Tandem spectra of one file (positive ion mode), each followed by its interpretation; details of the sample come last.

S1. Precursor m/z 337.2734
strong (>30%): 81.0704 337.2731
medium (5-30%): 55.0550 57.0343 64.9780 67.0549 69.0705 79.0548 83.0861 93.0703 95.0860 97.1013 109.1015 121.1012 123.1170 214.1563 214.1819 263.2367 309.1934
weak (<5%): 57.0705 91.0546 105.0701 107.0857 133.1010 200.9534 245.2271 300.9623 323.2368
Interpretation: Ion formula C21H37O3+; adduct and structure open. Confidence 1.00. Eluted at 518 s. CE 40.
Peaks: 55.0550 C4H7+; 57.0343 C3H5O+; 57.0705 C4H9+; 67.0549 C5H7+; 69.0705 C5H9+; 79.0548 C6H7+; 81.0704 C6H9+; 83.0861 C6H11+; 91.0546 C7H7+; 93.0703 C7H9+; 95.0860 C7H11+; 97.1013 C7H13+; 105.0701 C8H9+; 107.0857 C8H11+; 109.1015 C8H13+; 121.1012 C9H13+; 123.1170 C9H15+; 133.1010 C10H13+; 245.2271 C18H29+; 263.2367 C18H31O+; 337.2731 C21H37O3+ precursor

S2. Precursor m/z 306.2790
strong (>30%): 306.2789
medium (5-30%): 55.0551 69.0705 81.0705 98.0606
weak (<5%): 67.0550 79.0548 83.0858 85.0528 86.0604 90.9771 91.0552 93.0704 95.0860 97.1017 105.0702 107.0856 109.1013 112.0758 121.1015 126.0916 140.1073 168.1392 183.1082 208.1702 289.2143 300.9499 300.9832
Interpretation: Ion C20H36NO+, likely [M+H]+ of C20H35NO; structure open. Confidence 0.72. Eluted at 518 s. CE 40.
Peaks: 55.0551 C4H7+; 67.0550 C5H7+; 69.0705 C5H9+; 79.0548 C6H7+; 81.0705 C6H9+; 83.0858 C6H11+; 86.0604 C4H8NO+; 91.0552 C7H7+; 93.0704 C7H9+; 95.0860 C7H11+; 97.1017 C7H13+; 98.0606 C5H8NO+; 105.0702 C8H9+; 107.0856 C8H11+; 109.1013 C8H13+; 112.0758 C6H10NO+; 121.1015 C9H13+; 126.0916 C7H12NO+; 140.1073 C8H14NO+; 168.1392 C10H18NO+; 208.1702 C13H22NO+; 306.2789 C20H36NO+ precursor
Chance of each structure for C20H35NO [M+H]+: 2-[(8Z,11Z)-heptadeca-8,11-dienyl]-4,5-dihydro-1,3-oxazole, CCCCCC=CCC=CCCCCCCCC1=NCCO1 (0.30); something else (0.70)

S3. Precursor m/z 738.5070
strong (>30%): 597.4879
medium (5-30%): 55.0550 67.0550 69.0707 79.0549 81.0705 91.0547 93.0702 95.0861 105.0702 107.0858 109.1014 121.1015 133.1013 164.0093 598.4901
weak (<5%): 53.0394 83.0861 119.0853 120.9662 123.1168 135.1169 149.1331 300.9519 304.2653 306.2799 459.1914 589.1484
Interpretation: PE 36:5, C41H72NO8P, [M+H]+; phosphatidylethanolamine by its class-specific fragments. Sum composition; the individual chains are not resolved. Eluted at 518 s. CE 40.
Peaks: 55.0550 C4H7+; 67.0550 C5H7+; 69.0707 C5H9+; 79.0549 C6H7+; 81.0705 C6H9+; 91.0547 C7H7+; 93.0702 C7H9+; 95.0861 C7H11+; 105.0702 C8H9+; 107.0858 C8H11+; 109.1014 C8H13+; 119.0853 C9H11+; 121.1015 C9H13+; 133.1013 C10H13+; 306.2799 C20H36NO+

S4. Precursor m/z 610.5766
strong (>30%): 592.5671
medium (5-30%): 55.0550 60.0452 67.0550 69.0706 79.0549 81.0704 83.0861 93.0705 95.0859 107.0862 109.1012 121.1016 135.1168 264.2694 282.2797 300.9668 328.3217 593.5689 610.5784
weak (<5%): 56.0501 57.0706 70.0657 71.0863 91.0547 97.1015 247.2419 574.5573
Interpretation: Ion formula C38H76NO4+; adduct and structure open. Confidence 1.00. Eluted at 524 s. CE 40.
Peaks: 55.0550 C4H7+; 57.0706 C4H9+; 60.0452 C2H6NO+; 67.0550 C5H7+; 69.0706 C5H9+; 79.0549 C6H7+; 81.0704 C6H9+; 83.0861 C6H11+; 93.0705 C7H9+; 95.0859 C7H11+; 97.1015 C7H13+; 107.0862 C8H11+; 109.1012 C8H13+; 121.1016 C9H13+; 135.1168 C10H15+; 247.2419 C18H31+; 264.2694 C18H34N+; 282.2797 C18H36NO+; 328.3217 C20H42NO2+; 592.5671 C38H74NO3+; 610.5784 C38H76NO4+ precursor

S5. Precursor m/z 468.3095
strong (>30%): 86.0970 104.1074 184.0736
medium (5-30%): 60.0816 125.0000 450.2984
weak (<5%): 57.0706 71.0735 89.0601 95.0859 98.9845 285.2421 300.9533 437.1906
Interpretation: lysophosphatidylcholine; LPC 14:0; C22H46NO7P; [M+H]+. Eluted at 524 s. CE 40.
Peaks: 60.0816 C3H10N+; 86.0970 C5H12N+; 104.1074 C5H14NO+; 125.0000 C2H6O4P+; 184.0736 C5H15NO4P+; 450.2984 C22H45NO6P+

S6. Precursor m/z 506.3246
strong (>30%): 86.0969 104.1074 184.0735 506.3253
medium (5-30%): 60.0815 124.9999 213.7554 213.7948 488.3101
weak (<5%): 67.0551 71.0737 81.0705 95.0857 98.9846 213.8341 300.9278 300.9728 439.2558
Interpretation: lysophosphatidylcholine; LPC 17:2; C25H48NO7P; [M+H]+. The chain is known only by its carbons and double bonds. Eluted at 524 s. CE 40.
Peaks: 60.0815 C3H10N+; 67.0551 C5H7+; 86.0969 C5H12N+; 104.1074 C5H14NO+; 124.9999 C2H6O4P+; 184.0735 C5H15NO4P+; 506.3253 C25H49NO7P+ precursor

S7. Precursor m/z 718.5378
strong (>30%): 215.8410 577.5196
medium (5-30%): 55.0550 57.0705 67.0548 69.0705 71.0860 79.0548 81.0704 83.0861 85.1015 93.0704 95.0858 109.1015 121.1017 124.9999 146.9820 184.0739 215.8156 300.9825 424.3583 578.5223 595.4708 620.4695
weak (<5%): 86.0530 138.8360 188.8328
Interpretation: Ion formula C39H77NO8P+; adduct and structure open. Likely class: Glycerophospholipids. Confidence 0.98. Eluted at 525 s. CE 40.
Peaks: 55.0550 C4H7+; 57.0705 C4H9+; 67.0548 C5H7+; 69.0705 C5H9+; 71.0860 C5H11+; 79.0548 C6H7+; 81.0704 C6H9+; 83.0861 C6H11+; 85.1015 C6H13+; 93.0704 C7H9+; 95.0858 C7H11+; 109.1015 C8H13+; 121.1017 C9H13+; 124.9999 C2H6O4P+; 184.0739 C5H15NO4P+; 577.5196 C37H69O4+; 595.4708 C32H68O7P+; 620.4695 C33H67NO7P+

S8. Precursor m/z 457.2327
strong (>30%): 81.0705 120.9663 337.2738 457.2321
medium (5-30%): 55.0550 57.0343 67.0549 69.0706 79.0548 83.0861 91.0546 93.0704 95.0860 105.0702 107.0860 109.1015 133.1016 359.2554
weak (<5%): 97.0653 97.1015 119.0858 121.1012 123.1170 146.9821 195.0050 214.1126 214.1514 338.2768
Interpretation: Lipid LPA 18:2 (C21H39O7P, [M+Na]+); chains and positions are not fixed. Confidence 0.91. Eluted at 525 s. CE 40.
Peaks: 55.0550 C4H7+; 57.0343 C3H5O+; 67.0549 C5H7+; 69.0706 C5H9+; 79.0548 C6H7+; 81.0705 C6H9+; 83.0861 C6H11+; 91.0546 C7H7+; 93.0704 C7H9+; 95.0860 C7H11+; 97.0653 C6H9O+; 97.1015 C7H13+; 105.0702 C8H9+; 107.0860 C8H11+; 109.1015 C8H13+; 119.0858 C9H11+; 121.1012 C9H13+; 123.1170 C9H15+; 133.1016 C10H13+; 146.9821 C2H5NaO4P+; 337.2738 C19H38NaO3+; 359.2554 C21H36NaO3+; 457.2321 C21H39NaO7P+ precursor

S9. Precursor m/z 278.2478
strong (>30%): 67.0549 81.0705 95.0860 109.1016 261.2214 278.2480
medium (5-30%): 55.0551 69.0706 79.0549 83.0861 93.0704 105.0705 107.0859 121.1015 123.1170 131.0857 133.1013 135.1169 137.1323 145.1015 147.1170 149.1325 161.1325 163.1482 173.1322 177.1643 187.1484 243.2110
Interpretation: Ion formula C18H32NO+; adduct and structure open. Confidence 0.98. Eluted at 526 s. CE 40.
Peaks: 55.0551 C4H7+; 67.0549 C5H7+; 69.0706 C5H9+; 79.0549 C6H7+; 81.0705 C6H9+; 83.0861 C6H11+; 93.0704 C7H9+; 95.0860 C7H11+; 105.0705 C8H9+; 107.0859 C8H11+; 109.1016 C8H13+; 121.1015 C9H13+; 123.1170 C9H15+; 131.0857 C10H11+; 133.1013 C10H13+; 135.1169 C10H15+; 137.1323 C10H17+; 145.1015 C11H13+; 147.1170 C11H15+; 149.1325 C11H17+; 161.1325 C12H17+; 163.1482 C12H19+; 177.1643 C13H21+; 243.2110 C18H27+; 261.2214 C18H29O+; 278.2480 C18H32NO+ precursor

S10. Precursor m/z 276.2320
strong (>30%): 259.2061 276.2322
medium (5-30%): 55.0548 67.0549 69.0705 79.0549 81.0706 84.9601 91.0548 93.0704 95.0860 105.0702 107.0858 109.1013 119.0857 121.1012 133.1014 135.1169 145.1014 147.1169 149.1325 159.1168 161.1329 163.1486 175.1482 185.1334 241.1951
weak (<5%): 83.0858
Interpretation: Ion formula C18H30NO+; adduct and structure open. Confidence 0.97. Eluted at 526 s. CE 40.
Peaks: 55.0548 C4H7+; 67.0549 C5H7+; 69.0705 C5H9+; 79.0549 C6H7+; 81.0706 C6H9+; 83.0858 C6H11+; 91.0548 C7H7+; 93.0704 C7H9+; 95.0860 C7H11+; 105.0702 C8H9+; 107.0858 C8H11+; 109.1013 C8H13+; 119.0857 C9H11+; 121.1012 C9H13+; 133.1014 C10H13+; 135.1169 C10H15+; 145.1014 C11H13+; 147.1169 C11H15+; 149.1325 C11H17+; 159.1168 C12H15+; 161.1329 C12H17+; 163.1486 C12H19+; 175.1482 C13H19+; 241.1951 C18H25+; 259.2061 C18H27O+; 276.2322 C18H30NO+ precursor

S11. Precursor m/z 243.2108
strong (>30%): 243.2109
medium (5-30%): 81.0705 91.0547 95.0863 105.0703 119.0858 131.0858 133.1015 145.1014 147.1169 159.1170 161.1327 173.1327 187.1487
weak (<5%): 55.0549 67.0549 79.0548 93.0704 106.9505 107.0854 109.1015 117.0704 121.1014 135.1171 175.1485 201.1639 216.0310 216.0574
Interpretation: Ion formula C18H27+; adduct and structure open. Confidence 1.00. Eluted at 527 s. CE 40.
Peaks: 55.0549 C4H7+; 67.0549 C5H7+; 79.0548 C6H7+; 81.0705 C6H9+; 91.0547 C7H7+; 93.0704 C7H9+; 95.0863 C7H11+; 105.0703 C8H9+; 107.0854 C8H11+; 109.1015 C8H13+; 117.0704 C9H9+; 119.0858 C9H11+; 121.1014 C9H13+; 131.0858 C10H11+; 133.1015 C10H13+; 135.1171 C10H15+; 145.1014 C11H13+; 147.1169 C11H15+; 159.1170 C12H15+; 161.1327 C12H17+; 173.1327 C13H17+; 175.1485 C13H19+; 187.1487 C14H19+; 201.1639 C15H21+; 243.2109 C18H27+ precursor

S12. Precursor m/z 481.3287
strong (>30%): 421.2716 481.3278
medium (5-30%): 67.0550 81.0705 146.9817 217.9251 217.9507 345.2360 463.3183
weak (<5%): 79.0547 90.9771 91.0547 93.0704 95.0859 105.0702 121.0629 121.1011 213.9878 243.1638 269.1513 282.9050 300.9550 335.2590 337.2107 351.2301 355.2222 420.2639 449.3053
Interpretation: Ion formula C29H46NaO4+; adduct and structure open. This ion alone may not settle the call. Confidence 0.97. Eluted at 527 s. CE 40.
Peaks: 67.0550 C5H7+; 79.0547 C6H7+; 81.0705 C6H9+; 91.0547 C7H7+; 93.0704 C7H9+; 95.0859 C7H11+; 105.0702 C8H9+; 121.0629 C6H10NaO+; 121.1011 C9H13+; 269.1513 C16H22NaO2+; 335.2590 C21H35O3+; 351.2301 C22H32NaO2+; 421.2716 C26H38NaO3+; 449.3053 C28H42NaO3+; 463.3183 C29H44NaO3+; 481.3278 C29H46NaO4+ precursor

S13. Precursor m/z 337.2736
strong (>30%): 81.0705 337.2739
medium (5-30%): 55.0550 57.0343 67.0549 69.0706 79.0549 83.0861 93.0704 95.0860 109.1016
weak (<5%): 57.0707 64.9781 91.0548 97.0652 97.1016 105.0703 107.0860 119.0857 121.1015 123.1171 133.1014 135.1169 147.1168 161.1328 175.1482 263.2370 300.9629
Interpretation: Ion formula C21H37O3+; adduct and structure open. May be an in-source fragment. Confidence 1.00. Eluted at 528 s. CE 40.
Peaks: 55.0550 C4H7+; 57.0343 C3H5O+; 57.0707 C4H9+; 67.0549 C5H7+; 69.0706 C5H9+; 79.0549 C6H7+; 81.0705 C6H9+; 83.0861 C6H11+; 91.0548 C7H7+; 93.0704 C7H9+; 95.0860 C7H11+; 97.0652 C6H9O+; 97.1016 C7H13+; 105.0703 C8H9+; 107.0860 C8H11+; 109.1016 C8H13+; 119.0857 C9H11+; 121.1015 C9H13+; 123.1171 C9H15+; 133.1014 C10H13+; 135.1169 C10H15+; 147.1168 C11H15+; 161.1328 C12H17+; 175.1482 C13H19+; 263.2370 C18H31O+; 337.2739 C21H37O3+ precursor

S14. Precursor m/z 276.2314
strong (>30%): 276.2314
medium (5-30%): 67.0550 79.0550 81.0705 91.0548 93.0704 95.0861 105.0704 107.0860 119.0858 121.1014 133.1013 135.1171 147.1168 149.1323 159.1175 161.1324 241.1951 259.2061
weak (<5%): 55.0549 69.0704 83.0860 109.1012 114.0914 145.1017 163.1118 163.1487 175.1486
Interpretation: Ion formula C18H30NO+; adduct and structure open. Confidence 0.97. Eluted at 529 s. CE 40.
Peaks: 55.0549 C4H7+; 67.0550 C5H7+; 69.0704 C5H9+; 79.0550 C6H7+; 81.0705 C6H9+; 83.0860 C6H11+; 91.0548 C7H7+; 93.0704 C7H9+; 95.0861 C7H11+; 105.0704 C8H9+; 107.0860 C8H11+; 109.1012 C8H13+; 114.0914 C6H12NO+; 119.0858 C9H11+; 121.1014 C9H13+; 133.1013 C10H13+; 135.1171 C10H15+; 145.1017 C11H13+; 147.1168 C11H15+; 149.1323 C11H17+; 159.1175 C12H15+; 161.1324 C12H17+; 163.1118 C11H15O+; 163.1487 C12H19+; 175.1486 C13H19+; 241.1951 C18H25+; 259.2061 C18H27O+; 276.2314 C18H30NO+ precursor

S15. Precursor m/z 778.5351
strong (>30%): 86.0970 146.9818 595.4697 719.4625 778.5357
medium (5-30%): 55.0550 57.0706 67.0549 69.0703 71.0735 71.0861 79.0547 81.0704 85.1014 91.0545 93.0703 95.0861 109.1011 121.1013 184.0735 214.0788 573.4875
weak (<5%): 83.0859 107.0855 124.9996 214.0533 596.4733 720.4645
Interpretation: Ion formula C42H78NNaO8P+; adduct and structure open. Likely class: Glycerophospholipids. Confidence 0.97. Eluted at 531 s. CE 40.
Peaks: 55.0550 C4H7+; 57.0706 C4H9+; 67.0549 C5H7+; 69.0703 C5H9+; 71.0861 C5H11+; 79.0547 C6H7+; 81.0704 C6H9+; 85.1014 C6H13+; 86.0970 C5H12N+; 91.0545 C7H7+; 93.0703 C7H9+; 95.0861 C7H11+; 107.0855 C8H11+; 109.1011 C8H13+; 121.1013 C9H13+; 146.9818 C2H5NaO4P+; 719.4625 C39H69NaO8P+; 778.5357 C42H78NNaO8P+ precursor

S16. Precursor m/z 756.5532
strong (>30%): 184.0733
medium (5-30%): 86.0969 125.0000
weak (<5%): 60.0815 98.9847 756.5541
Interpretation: Lipid: PC 34:3 (C42H78NO8P, [M+H]+). Only the total of carbons and double bonds is known. Eluted at 532 s. CE 40.
Peaks: 86.0969 C5H12N+; 125.0000 C2H6O4P+; 184.0733 C5H15NO4P+; 756.5541 C42H79NO8P+ precursor

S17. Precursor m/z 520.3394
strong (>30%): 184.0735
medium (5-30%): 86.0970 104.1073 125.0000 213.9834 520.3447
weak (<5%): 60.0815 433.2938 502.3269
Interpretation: lysophosphatidylcholine; LPC 18:2; C26H50NO7P; [M+H]+. Double-bond position and branching are not determined. Eluted at 532 s. CE 40.
Peaks: 86.0970 C5H12N+; 104.1073 C5H14NO+; 125.0000 C2H6O4P+; 184.0735 C5H15NO4P+; 520.3447 C26H51NO7P+ precursor

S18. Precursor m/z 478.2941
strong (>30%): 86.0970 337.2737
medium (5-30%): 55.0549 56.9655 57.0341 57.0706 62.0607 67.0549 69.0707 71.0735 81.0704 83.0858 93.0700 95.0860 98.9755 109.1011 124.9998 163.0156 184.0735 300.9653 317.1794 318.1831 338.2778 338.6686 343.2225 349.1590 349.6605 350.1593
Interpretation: Ion formula C23H45NO7P+; adduct and structure open. Likely class: Glycerophospholipids. Confidence 1.00. Eluted at 532 s. CE 40.
Peaks: 55.0549 C4H7+; 57.0341 C3H5O+; 57.0706 C4H9+; 62.0607 C2H8NO+; 67.0549 C5H7+; 69.0707 C5H9+; 81.0704 C6H9+; 83.0858 C6H11+; 86.0970 C5H12N+; 93.0700 C7H9+; 95.0860 C7H11+; 109.1011 C8H13+; 124.9998 C2H6O4P+; 163.0156 C5H8O4P+; 184.0735 C5H15NO4P+; 318.1831 C15H29NO4P+; 337.2737 C21H37O3+

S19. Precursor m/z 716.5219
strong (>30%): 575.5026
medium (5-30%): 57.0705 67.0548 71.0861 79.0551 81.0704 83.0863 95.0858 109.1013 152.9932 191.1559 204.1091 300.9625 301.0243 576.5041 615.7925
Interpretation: Lipid: PE 34:2 (C39H74NO8P, [M+H]+). Sum composition; the individual chains are not resolved. Eluted at 533 s. CE 40.
Peaks: 57.0705 C4H9+; 67.0548 C5H7+; 71.0861 C5H11+; 79.0551 C6H7+; 81.0704 C6H9+; 83.0863 C6H11+; 95.0858 C7H11+; 109.1013 C8H13+; 575.5026 C37H67O4+

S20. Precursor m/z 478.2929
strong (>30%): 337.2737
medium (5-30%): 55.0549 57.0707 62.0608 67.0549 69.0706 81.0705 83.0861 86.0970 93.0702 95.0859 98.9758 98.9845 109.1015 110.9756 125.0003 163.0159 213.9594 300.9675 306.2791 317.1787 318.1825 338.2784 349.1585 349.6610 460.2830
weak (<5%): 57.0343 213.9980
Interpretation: lysophosphatidylethanolamine; LPE 18:2; C23H44NO7P; [M+H]+. Double-bond position and branching are not determined. Eluted at 533 s. CE 40.
Peaks: 55.0549 C4H7+; 57.0343 C3H5O+; 57.0707 C4H9+; 62.0608 C2H8NO+; 67.0549 C5H7+; 69.0706 C5H9+; 81.0705 C6H9+; 83.0861 C6H11+; 93.0702 C7H9+; 95.0859 C7H11+; 98.9845 H4O4P+; 109.1015 C8H13+; 163.0159 C5H8O4P+; 306.2791 C20H36NO+; 318.1825 C15H29NO4P+; 337.2737 C21H37O3+; 460.2830 C23H43NO6P+

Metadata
Organism or sample type: Triticum aestivum
Mass spectrometer: Thermo Q Exactive HF-X Orbitrap
Material: grain
Extract: 80% methanol
Method: positive polarity, C18
Strain: Zhengmai 7698
Sample: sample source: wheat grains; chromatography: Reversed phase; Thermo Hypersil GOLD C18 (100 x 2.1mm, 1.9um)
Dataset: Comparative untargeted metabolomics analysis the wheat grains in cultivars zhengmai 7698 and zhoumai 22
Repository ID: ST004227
